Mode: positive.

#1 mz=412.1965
STRONG [20-100%]: 377.1620 [C20H25O7+], 331.1561 [C19H23O5+], 395.1730, 359.1512 [C20H23O6+], 349.1668 [C19H25O6+], 317.1405 [C18H21O5+], 299.1297 [C18H19O4+], 345.1356 [C19H21O6+], 271.1346 [C17H19O3+], 363.1468, 313.1456 [C19H21O4+], 377.1224, 229.1225 [C15H17O2+], 285.1502 [C18H21O3+], 257.1179, 335.1516, 349.1290 [C18H21O7+], 289.1451 [C17H21O4+]
Call: Likely formula C20H26O8 ([M+NH4]+, ion C20H30NO8+). Confidence 0.99. Retention time: 5.8 min.

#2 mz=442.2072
WEAK [0-20%]: 393.1171, 104.0428, 347.1123
STRONG [20-100%]: 103.0394 [C4H7O3+], 113.0237 [C5H5O3+], 407.1711 [C21H27O8+], 389.1607 [C21H25O7+], 329.1389 [C19H21O5+], 361.1651 [C20H25O6+], 375.1444 [C20H23O7+], 347.1497 [C19H23O6+], 407.1310, 301.1436 [C18H21O4+], 163.0603 [C6H11O5+], 315.1229 [C18H19O5+], 393.1558 [C20H25O8+], 105.0436, 287.1284
Call: Likely formula C21H28O9 ([M+NH4]+, ion C21H32NO9+). Confidence 0.98. Retention time: 5.8 min.

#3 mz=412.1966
WEAK [0-20%]: 335.1496 [C18H23O6+], 257.1175
STRONG [20-100%]: 377.1602 [C20H25O7+], 395.1709 [C20H27O8+], 331.1542 [C19H23O5+], 359.1487, 317.1386 [C18H21O5+], 349.1649 [C19H25O6+], 299.1281 [C18H19O4+], 363.1441 [C19H23O7+], 313.1436 [C19H21O4+], 271.1329 [C17H19O3+], 345.1336 [C19H21O6+], 285.1486 [C18H21O3+], 289.1435 [C17H21O4+], 377.1210, 395.1311, 303.1591
Call: Likely formula C20H26O8 ([M+NH4]+, ion C20H30NO8+). Confidence 0.98. Retention time: 5.9 min.

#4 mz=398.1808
STRONG [20-100%]: 363.1441 [C19H23O7+], 381.1548 [C19H25O8+], 303.1233 [C17H19O5+], 317.1388 [C18H21O5+], 335.1493 [C18H23O6+], 349.1289 [C18H21O7+], 345.1335 [C19H21O6+], 363.1818, 331.1181 [C18H19O6+], 257.1176 [C16H17O3+], 345.1707, 285.1127 [C17H17O4+], 289.1441 [C17H21O4+], 317.1752, 321.1336 [C17H21O6+], 275.1281 [C16H19O4+], 229.1225 [C15H17O2+], 215.1073 [C14H15O2+]
Call: Likely formula C19H24O8 ([M+NH4]+, ion C19H28NO8+). Confidence 1.00. Retention time: 5.8 min.

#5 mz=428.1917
STRONG [20-100%]: 393.1546 [C20H25O8+], 347.1494 [C19H23O6+], 375.1435, 333.1336 [C18H21O6+], 361.1284 [C19H21O7+], 315.1228 [C18H19O5+], 411.1664 [C20H27O9+], 379.1400 [C19H23O8+], 365.1600 [C19H25O7+], 287.1281 [C17H19O4+], 351.1442 [C18H23O7+], 273.1123, 329.1388 [C19H21O5+], 255.1021, 301.1436 [C18H21O4+], 301.1072 [C17H17O5+], 269.1174 [C17H17O3+], 343.1176
Call: Likely formula C20H26O9 ([M+NH4]+, ion C20H30NO9+). Confidence 0.97. Retention time: 5.6 min.

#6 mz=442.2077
STRONG [20-100%]: 407.1712 [C21H27O8+], 389.1607 [C21H25O7+], 103.0394 [C4H7O3+], 329.1386 [C19H21O5+], 361.1648 [C20H25O6+], 347.1496 [C19H23O6+], 375.1446 [C20H23O7+], 407.1310, 113.0237 [C5H5O3+], 343.1548 [C20H23O5+], 347.1120, 301.1437 [C18H21O4+], 287.1282, 315.1230 [C18H19O5+], 393.1176, 301.1074, 379.1766 [C20H27O7+], 393.1555 [C20H25O8+]
Call: Likely formula C21H28O9 ([M+NH4]+, ion C21H32NO9+). Confidence 0.97. Retention time: 5.7 min.

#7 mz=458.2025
STRONG [20-100%]: 423.1660 [C21H27O9+], 391.1396 [C20H23O8+], 363.1440 [C19H23O7+], 377.1604 [C20H25O7+], 405.1518, 345.1334 [C19H21O6+], 409.1523, 317.1385 [C18H21O5+], 285.1123, 331.1176, 299.1279 [C18H19O4+], 359.1485, 243.1022 [C15H15O3+], 373.1281, 313.1073 [C18H17O5+], 349.1287 [C18H21O7+], 441.1815, 303.1234
Call: Likely formula C21H28O10 ([M+NH4]+, ion C21H32NO10+). Confidence 0.97. Retention time: 5.8 min.

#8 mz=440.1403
WEAK [0-20%]: 131.0341 [C5H7O4+], 243.0500 [C10H11O7+], 149.0446 [C5H9O5+], 85.0290 [C4H5O2+], 405.1531
STRONG [20-100%]: 103.0394 [C4H7O3+], 113.0237 [C5H5O3+], 163.0602 [C6H11O5+]
Call: Likely formula C16H22O13 ([M+NH4]+, ion C16H26NO13+). Confidence 0.90. Retention time: 5.7 min.

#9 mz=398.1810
STRONG [20-100%]: 363.1445 [C19H23O7+], 381.1550 [C19H25O8+], 335.1499 [C18H23O6+], 317.1390 [C18H21O5+], 303.1234 [C17H19O5+], 345.1338 [C19H21O6+], 349.1277, 331.1185 [C18H19O6+], 363.1822, 257.1180 [C16H17O3+], 285.1130 [C17H17O4+], 321.1344 [C17H21O6+], 271.1335 [C17H19O3+], 345.1711, 289.1443 [C17H21O4+], 317.1756, 229.1227 [C15H17O2+], 275.1284 [C16H19O4+]
Call: Likely formula C19H24O8 ([M+NH4]+, ion C19H28NO8+). Confidence 0.99. Retention time: 5.6 min.

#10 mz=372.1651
STRONG [20-100%]: 337.1287 [C17H21O7+], 334.2378, 277.1080 [C15H17O5+], 323.1134 [C16H19O7+], 337.1657, 305.1027 [C16H17O6+], 355.1395 [C17H23O8+], 309.1338 [C16H21O6+], 319.1550, 291.1234 [C16H19O5+], 231.1020 [C14H15O3+], 259.0975 [C15H15O4+], 295.1184 [C15H19O6+], 217.0861, 249.1120, 291.1598, 263.0926 [C14H15O5+], 245.0810 [C14H13O4+]
Call: The ion is C17H26NO8+. Confidence 1.00. Retention time: 5.9 min.

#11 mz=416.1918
STRONG [20-100%]: 381.1549 [C19H25O8+], 321.1334 [C17H21O6+], 349.1287 [C18H21O7+], 303.1233 [C17H19O5+], 367.1392 [C18H23O8+], 363.1438, 335.1496 [C18H23O6+], 353.1599 [C18H25O7+], 289.1077 [C16H17O5+], 275.1280 [C16H19O4+], 261.1126, 243.1022, 339.1432, 331.1178 [C18H19O6+], 307.1180 [C16H19O6+], 399.1671 [C19H27O9+], 271.0971 [C16H15O4+], 215.1069 [C14H15O2+]
Call: Likely formula C19H26O9 ([M+NH4]+, ion C19H30NO9+). Confidence 0.97. Retention time: 5.9 min.

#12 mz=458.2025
STRONG [20-100%]: 423.1658 [C21H27O9+], 391.1388, 345.1335 [C19H21O6+], 405.1510, 363.1440 [C19H23O7+], 409.1507 [C20H25O9+], 377.1603 [C20H25O7+], 317.1388 [C18H21O5+], 303.1232, 331.1180 [C18H19O6+], 373.1283, 285.1129, 257.1177, 299.1284 [C18H19O4+], 313.1074 [C18H17O5+], 395.1757, 349.1286 [C18H21O7+], 327.1229 [C19H19O5+]
Call: Likely formula C21H28O10 ([M+NH4]+, ion C21H32NO10+). Confidence 0.97. Retention time: 5.9 min.

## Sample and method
Source given for the study: environmental samples
MS platform: Q Exactive
Material: seawater dissolved organic matter
Extract: solid-phase extraction, PPL cartridge
Setting: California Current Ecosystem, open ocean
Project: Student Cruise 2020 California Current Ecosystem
